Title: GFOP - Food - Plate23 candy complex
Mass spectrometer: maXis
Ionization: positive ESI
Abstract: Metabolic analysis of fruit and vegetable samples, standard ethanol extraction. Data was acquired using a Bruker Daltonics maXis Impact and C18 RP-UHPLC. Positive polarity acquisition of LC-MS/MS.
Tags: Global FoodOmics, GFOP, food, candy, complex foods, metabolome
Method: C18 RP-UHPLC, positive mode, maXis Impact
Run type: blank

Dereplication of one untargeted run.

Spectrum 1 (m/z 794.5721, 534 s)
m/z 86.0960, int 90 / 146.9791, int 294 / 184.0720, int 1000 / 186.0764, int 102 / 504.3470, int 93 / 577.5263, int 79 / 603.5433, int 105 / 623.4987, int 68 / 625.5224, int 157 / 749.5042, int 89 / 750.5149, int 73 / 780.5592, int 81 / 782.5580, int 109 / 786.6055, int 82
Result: C45H81NO8P+; most likely C45H80NO8P as [M+H]+. No structure assigned. Likely class: Glycerophospholipids. (p = 0.91).
Assigned peaks: 86.0960 = C5H12N+ | 577.5263 = C34H74O4P+ | 603.5433 = C36H76O4P+

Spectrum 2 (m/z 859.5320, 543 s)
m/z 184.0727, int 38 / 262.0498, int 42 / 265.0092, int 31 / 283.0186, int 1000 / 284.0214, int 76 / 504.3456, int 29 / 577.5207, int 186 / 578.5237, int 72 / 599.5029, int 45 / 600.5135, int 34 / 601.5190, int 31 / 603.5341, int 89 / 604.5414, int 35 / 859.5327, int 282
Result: C43H81NaO13P+; most likely C43H81O13P as [M+Na]+. No structure assigned. Likely class: Glycerophospholipids. (p = 0.97).
Assigned peaks: 599.5029 = C39H67O4+ | 603.5341 = C39H71O4+ | 859.5327 = C43H81NaO13P+ precursor

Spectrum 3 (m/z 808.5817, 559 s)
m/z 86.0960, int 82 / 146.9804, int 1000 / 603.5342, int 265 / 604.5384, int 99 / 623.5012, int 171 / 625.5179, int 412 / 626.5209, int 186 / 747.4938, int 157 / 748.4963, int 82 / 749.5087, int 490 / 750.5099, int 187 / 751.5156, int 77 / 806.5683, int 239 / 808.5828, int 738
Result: The ion is C44H84NNaO8P+. Likely class: Glycerophospholipids. (p = 0.95).
Assigned peaks: 86.0960 = C5H12N+ | 146.9804 = C2H5NaO4P+ | 603.5342 = C39H71O4+ | 749.5087 = C41H75NaO8P+ | 808.5828 = C44H84NNaO8P+ precursor

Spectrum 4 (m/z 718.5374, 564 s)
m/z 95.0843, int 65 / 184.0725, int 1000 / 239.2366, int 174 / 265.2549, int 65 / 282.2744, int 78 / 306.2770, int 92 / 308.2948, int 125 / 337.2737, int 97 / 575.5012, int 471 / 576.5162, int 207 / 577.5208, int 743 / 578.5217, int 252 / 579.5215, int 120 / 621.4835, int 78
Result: The ion is C39H77NO8P+. Likely class: Glycerophospholipids. (p = 1.00).
Assigned peaks: 95.0843 = C7H11+ | 239.2366 = C16H31O+ | 306.2770 = C20H36NO+ | 308.2948 = C20H38NO+ | 337.2737 = C21H37O3+ | 575.5012 = C37H67O4+ | 621.4835 = C34H70O7P+

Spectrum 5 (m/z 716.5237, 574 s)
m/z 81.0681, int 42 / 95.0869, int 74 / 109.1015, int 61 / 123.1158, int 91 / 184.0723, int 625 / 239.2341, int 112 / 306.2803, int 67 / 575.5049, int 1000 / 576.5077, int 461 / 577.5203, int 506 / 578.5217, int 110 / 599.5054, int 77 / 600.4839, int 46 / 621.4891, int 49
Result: The ion is C39H75NO8P+. Likely class: Glycerophospholipids. (p = 1.00).
Assigned peaks: 109.1015 = C8H13+ | 123.1158 = C9H15+ | 577.5203 = C37H69O4+
